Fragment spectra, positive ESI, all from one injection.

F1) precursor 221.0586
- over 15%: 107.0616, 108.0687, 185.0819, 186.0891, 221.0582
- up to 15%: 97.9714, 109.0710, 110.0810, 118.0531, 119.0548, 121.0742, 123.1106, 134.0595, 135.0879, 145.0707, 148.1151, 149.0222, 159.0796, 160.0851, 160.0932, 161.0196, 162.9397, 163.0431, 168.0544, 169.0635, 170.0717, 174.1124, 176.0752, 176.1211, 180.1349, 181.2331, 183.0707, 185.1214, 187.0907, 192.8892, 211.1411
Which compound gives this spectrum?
Likely formula C10H9ClN4 ([M+H]+, ion C10H10ClN4+). (p = 0.93). Retention 0.6 min.
Annotated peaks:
- 107.0616 = C6H7N2+
- 170.0717 = C10H8N3+ (loss of H2ClN)
- 185.0819 = C10H9N4+ (loss of HCl)
- 221.0582 = C10H10ClN4+ (precursor)
Chance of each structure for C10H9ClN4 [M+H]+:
- 4-N-(6-chloropyridazin-3-yl)benzene-1,4-diamine, Nc1ccc(Nc2ccc(Cl)nn2)cc1, p=0.28
- 4-N-(5-chloropyrimidin-2-yl)benzene-1,4-diamine, Nc1ccc(Nc2ncc(Cl)cn2)cc1, p=0.04
- Nc1ccc(Nc2nccc(Cl)n2)cc1 (in silico), p=0.03
- not listed, p=0.65

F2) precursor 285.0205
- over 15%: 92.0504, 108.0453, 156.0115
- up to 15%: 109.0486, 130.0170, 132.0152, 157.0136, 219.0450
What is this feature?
Formula C10H9ClN4O2S, ion [M+H]+. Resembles Sulfachloropyridazine (c1cc(N)ccc1S(=O)(=O)Nc1ccc(Cl)nn1) but not peak for peak; possibly an isomer. Could also be Sulfaclozine (Nc1ccc(S(=O)(=O)Nc2cncc(Cl)n2)cc1). Retention 3.6 min.
Annotated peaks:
- 92.0504 = C6H6N+
- 108.0453 = C6H6NO+
- 130.0170 = C4H5ClN3+
- 156.0115 = C6H6NO2S+
- 219.0450 = C10H8ClN4+ (loss of H2O2S)

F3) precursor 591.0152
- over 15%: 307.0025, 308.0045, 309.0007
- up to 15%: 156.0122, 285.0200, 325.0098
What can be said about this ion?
Ion formula C20H18Cl2N8NaO4S2+; adduct and structure open. Class: Benzene and substituted derivatives. (p = 0.97). Retention 3.7 min.

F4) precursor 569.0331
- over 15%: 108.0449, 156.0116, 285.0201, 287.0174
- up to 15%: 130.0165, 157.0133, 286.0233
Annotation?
Ion formula C20H19Cl2N8O4S2+; adduct and structure open. Class: Benzene and substituted derivatives. (p = 1.00). Retention 3.7 min.
Annotated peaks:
- 108.0449 = C6H6NO+

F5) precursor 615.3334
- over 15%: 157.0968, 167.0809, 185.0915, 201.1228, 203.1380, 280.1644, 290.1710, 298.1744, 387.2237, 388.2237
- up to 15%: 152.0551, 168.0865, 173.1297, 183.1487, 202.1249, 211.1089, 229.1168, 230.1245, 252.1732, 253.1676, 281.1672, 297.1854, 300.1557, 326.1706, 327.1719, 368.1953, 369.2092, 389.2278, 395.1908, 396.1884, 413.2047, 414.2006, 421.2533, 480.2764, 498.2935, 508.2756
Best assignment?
Likely formula C27H46N6O10 ([M+H]+, ion C27H47N6O10+). Class: Polypeptides. (p = 0.97). Retention 4.0 min.
Annotated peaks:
- 152.0551 = C4H10NO5+
- 157.0968 = C7H13N2O2+
- 173.1297 = C8H17N2O2+
- 211.1089 = C10H15N2O3+
- 229.1168 = C5H17N4O6+
- 230.1245 = C8H16N5O3+
- 290.1710 = C12H24N3O5+
- 369.2092 = C12H29N6O7+
- 414.2006 = C17H28N5O7+
- 480.2764 = C24H38N3O7+
- 498.2935 = C23H40N5O7+
- 508.2756 = C24H38N5O7+

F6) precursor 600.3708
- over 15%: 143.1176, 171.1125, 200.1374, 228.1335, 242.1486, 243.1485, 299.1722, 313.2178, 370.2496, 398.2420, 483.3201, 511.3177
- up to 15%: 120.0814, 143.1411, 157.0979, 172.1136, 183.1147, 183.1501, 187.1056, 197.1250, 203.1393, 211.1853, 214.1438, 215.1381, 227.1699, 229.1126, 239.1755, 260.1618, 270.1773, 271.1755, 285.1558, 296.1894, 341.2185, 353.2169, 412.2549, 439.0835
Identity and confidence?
Likely formula C27H49N7O8 ([M+H]+, ion C27H50N7O8+). (p = 0.95). Retention 4.1 min.
Annotated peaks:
- 120.0814 = C8H10N+
- 143.1176 = C7H15N2O+
- 157.0979 = C7H13N2O2+
- 171.1125 = C8H15N2O2+
- 183.1147 = C9H15N2O2+
- 183.1501 = C10H19N2O+
- 197.1250 = C5H17N4O4+
- 203.1393 = C9H19N2O3+
- 239.1755 = C13H23N2O2+
- 270.1773 = C8H24N5O5+
- 370.2496 = C17H32N5O4+
- 511.3177 = C25H43N4O7+ (loss of C2H7N3O)

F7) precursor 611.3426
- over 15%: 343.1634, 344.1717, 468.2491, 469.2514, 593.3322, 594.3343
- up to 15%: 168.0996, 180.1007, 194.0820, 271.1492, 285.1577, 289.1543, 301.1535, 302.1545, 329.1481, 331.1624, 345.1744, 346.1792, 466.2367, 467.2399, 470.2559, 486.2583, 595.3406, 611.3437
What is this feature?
Likely formula C33H46N4O7 ([M+H]+, ion C33H47N4O7+). Class: Tetrapyrroles and derivatives. (p = 0.94). Retention 5.1 min.
Annotated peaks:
- 194.0820 = C10H12NO3+
- 285.1577 = C12H21N4O4+
- 344.1717 = C16H26NO7+
- 468.2491 = C26H34N3O5+
- 486.2583 = C26H36N3O6+
- 593.3322 = C33H45N4O6+ (loss of H2O)
- 611.3437 = C33H47N4O7+ (precursor)

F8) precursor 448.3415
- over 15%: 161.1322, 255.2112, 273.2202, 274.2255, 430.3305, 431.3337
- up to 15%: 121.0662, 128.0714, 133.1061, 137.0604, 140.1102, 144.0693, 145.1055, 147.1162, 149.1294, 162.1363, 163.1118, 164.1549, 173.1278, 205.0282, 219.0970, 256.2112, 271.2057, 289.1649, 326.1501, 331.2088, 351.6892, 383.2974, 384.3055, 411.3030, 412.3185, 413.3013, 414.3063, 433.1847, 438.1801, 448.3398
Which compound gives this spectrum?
Ion formula C27H46NO4+; adduct and structure open. Class: Steroids and steroid derivatives. (p = 1.00). Retention 5.2 min.
Annotated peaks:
- 121.0662 = C8H9O+
- 137.0604 = C8H9O2+
- 147.1162 = C11H15+
- 161.1322 = C12H17+
- 255.2112 = C19H27+
- 271.2057 = C19H27O+
- 273.2202 = C19H29O+
- 383.2974 = C26H39O2+ (loss of CH7NO2)
- 412.3185 = C27H42NO2+ (loss of 2 H2O)
- 430.3305 = C27H44NO3+ (loss of H2O)
- 448.3398 = C27H46NO4+ (precursor)

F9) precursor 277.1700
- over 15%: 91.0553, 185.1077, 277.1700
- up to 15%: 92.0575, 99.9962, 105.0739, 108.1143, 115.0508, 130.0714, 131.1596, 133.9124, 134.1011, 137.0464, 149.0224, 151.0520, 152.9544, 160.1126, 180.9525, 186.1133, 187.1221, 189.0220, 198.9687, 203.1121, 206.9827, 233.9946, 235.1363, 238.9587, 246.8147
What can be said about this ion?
Ion formula C19H21N2+; adduct and structure open. (p = 0.96). Retention 5.4 min.
Annotated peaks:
- 91.0553 = C7H7+
- 160.1126 = C11H14N+
- 185.1077 = C12H13N2+ (loss of C7H8)
- 187.1221 = C12H15N2+ (loss of C7H6)
- 277.1700 = C19H21N2+ (precursor)

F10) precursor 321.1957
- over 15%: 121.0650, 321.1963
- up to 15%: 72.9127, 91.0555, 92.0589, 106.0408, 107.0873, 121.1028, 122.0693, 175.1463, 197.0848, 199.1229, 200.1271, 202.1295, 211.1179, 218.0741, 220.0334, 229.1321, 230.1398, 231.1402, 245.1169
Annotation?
Ion formula C21H25N2O+; adduct and structure open. (p = 0.99). Retention 5.9 min.
Annotated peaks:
- 91.0555 = C7H7+
- 107.0873 = C8H11+
- 121.0650 = C8H9O+
- 199.1229 = C13H15N2+
- 321.1963 = C21H25N2O+ (precursor)

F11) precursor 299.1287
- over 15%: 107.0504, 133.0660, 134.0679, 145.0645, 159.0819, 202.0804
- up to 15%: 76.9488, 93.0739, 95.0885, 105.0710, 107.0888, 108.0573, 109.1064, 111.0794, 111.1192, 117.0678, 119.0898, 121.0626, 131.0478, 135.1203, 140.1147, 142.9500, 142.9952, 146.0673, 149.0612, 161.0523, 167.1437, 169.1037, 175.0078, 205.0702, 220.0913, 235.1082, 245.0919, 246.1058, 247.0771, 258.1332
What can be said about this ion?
Ion formula C18H19O4+; adduct and structure open. (p = 0.98). Retention 6.0 min.
Annotated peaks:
- 105.0710 = C8H9+
- 107.0504 = C7H7O+
- 111.0794 = C7H11O+
- 133.0660 = C9H9O+
- 145.0645 = C10H9O+
- 149.0612 = C9H9O2+
- 159.0819 = C11H11O+
- 169.1037 = C13H13+
- 247.0771 = C17H11O2+ (loss of CH8O2)
Chance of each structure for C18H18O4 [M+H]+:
- Enterolactone, O=C1OCC(Cc2cccc(O)c2)C1Cc1cccc(O)c1, p=0.24
- 3,4-bis[(4-hydroxyphenyl)methyl]oxolan-2-one, O=C1OCC(Cc2ccc(O)cc2)C1Cc1ccc(O)cc1, p=0.04
- not listed, p=0.72

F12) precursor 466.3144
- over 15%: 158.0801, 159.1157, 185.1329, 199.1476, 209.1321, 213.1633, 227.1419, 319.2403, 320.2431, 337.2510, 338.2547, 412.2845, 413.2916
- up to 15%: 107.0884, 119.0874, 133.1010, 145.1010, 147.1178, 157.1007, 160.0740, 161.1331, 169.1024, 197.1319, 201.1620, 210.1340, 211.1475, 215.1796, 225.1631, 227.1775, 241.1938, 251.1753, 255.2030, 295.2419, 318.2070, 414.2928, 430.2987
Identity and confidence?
Formula C26H43NO6, ion [M+H]+. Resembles glycocholic acid (CC(CCC(=O)NCC(=O)O)C1CCC2C3C(O)CC4CC(O)CCC4(C)C3CC(O)C12C) but not peak for peak; possibly an isomer. Alternative with the same formula: glycohyocholic acid (CC(CCC(=O)NCC(=O)O)C1CCC2C3C(O)C(O)C4CC(O)CCC4(C)C3CCC12C). (Steroids and steroid derivatives). Retention 6.4 min.
Annotated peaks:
- 119.0874 = C9H11+
- 133.1010 = C10H13+
- 145.1010 = C11H13+
- 147.1178 = C11H15+
- 157.1007 = C12H13+
- 161.1331 = C12H17+
- 169.1024 = C13H13+
- 185.1329 = C14H17+
- 197.1319 = C15H17+
- 199.1476 = C15H19+
- 209.1321 = C16H17+
- 211.1475 = C16H19+
- 213.1633 = C16H21+
- 225.1631 = C17H21+
- 227.1419 = C16H19O+
- 241.1938 = C18H25+
- 319.2403 = C24H31+
- 337.2510 = C24H33O+
- 412.2845 = C26H38NO3+ (loss of 3 H2O)
- 413.2916 = C23H41O6+ (loss of C3H3N)

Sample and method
Sample origin: Homo sapiens
MS platform: maXis
Study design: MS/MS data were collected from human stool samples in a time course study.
Material: stool
Method: maXis instrument, MS/MS
Title: Human Stool Study from Human Stool
